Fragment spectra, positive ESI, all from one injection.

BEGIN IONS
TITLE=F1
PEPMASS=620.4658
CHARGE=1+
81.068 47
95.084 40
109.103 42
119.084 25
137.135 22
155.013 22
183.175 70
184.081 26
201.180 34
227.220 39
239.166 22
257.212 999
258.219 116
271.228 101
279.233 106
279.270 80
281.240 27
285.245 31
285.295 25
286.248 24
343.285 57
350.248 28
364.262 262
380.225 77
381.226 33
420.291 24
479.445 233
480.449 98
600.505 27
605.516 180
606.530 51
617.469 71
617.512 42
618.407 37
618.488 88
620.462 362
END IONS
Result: Fragment formulas: 479.445 C31H59O3+, 364.262 C18H39NO4P+, 279.233 C18H31O2+, 257.212 C15H29O3+. C33H67NO7P+; most likely C33H66NO7P as [M+H]+. No structure assigned. Class: Glycerophospholipids. RT = 740 s

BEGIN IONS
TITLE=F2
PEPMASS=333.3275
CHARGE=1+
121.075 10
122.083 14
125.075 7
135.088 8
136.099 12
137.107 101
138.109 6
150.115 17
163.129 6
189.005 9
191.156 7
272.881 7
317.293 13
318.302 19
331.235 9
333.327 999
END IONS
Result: Composition C22H41N2+; not identified further. RT = 758 s

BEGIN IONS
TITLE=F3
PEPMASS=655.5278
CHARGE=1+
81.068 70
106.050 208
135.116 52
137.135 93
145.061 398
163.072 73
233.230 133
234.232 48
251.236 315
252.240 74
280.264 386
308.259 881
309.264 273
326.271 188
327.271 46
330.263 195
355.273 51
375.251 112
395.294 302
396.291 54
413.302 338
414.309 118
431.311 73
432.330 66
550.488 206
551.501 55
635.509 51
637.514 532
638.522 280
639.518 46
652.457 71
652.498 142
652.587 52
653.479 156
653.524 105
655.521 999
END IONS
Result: C37H71N2O7+; most likely C37H70N2O7 as [M+H]+. No structure assigned. Class: Carboxylic acids and derivatives. RT = 790 s.
Chance of each structure for C37H70N2O7 [M+H]+: CC(C)CCCCCCCCCCCC(=O)OC(CCCCCCCCCCCC(C)C)CC(=O)NCC(=O)NC(CO)C(=O)O 49%; NAGlySer 15:0/17:0, CCCCCCCCCCCCCCC(=O)OC(CCCCCCCC)CCCCCCCC(=O)NCC(=O)NC(CO)C(=O)O 5%; other 46%

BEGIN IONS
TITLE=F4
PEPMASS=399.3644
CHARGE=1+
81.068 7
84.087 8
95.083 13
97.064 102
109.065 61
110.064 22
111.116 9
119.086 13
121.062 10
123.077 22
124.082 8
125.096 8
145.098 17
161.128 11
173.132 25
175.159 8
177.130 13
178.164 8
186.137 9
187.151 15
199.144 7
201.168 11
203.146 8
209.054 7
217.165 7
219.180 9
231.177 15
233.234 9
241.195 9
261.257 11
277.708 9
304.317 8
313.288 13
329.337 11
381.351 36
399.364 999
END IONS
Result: Composition C28H47O+; not identified further. Class: Steroids and steroid derivatives. RT = 801 s.
Chance of each structure for C28H46O [M+H]+: CCC(C)CCCC(C)C1CCC2C3CCC4=CC(=O)CCC4(C)C3CCC12C 31%; campest-4-en-3-one, CC(C)C(C)CCC(C)C1CCC2C3CCC4=CC(=O)CCC4(C)C3CCC12C 8%; CCC(CCCC(C)C)C1CCC2C3CCC4=CC(=O)CCC4(C)C3CCC12C 5%; CC(C)CCCC(C)C1CCC2C3C(C)CC4=CC(=O)CCC4(C)C3CCC12C 5%; CC(C)CCCC(C)C1CCC2C3CC(C)C4=CC(=O)CCC4(C)C3CCC12C 4%; other 47%

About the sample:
Source: Mus musculus
Mass spectrometer: maXis
Preparation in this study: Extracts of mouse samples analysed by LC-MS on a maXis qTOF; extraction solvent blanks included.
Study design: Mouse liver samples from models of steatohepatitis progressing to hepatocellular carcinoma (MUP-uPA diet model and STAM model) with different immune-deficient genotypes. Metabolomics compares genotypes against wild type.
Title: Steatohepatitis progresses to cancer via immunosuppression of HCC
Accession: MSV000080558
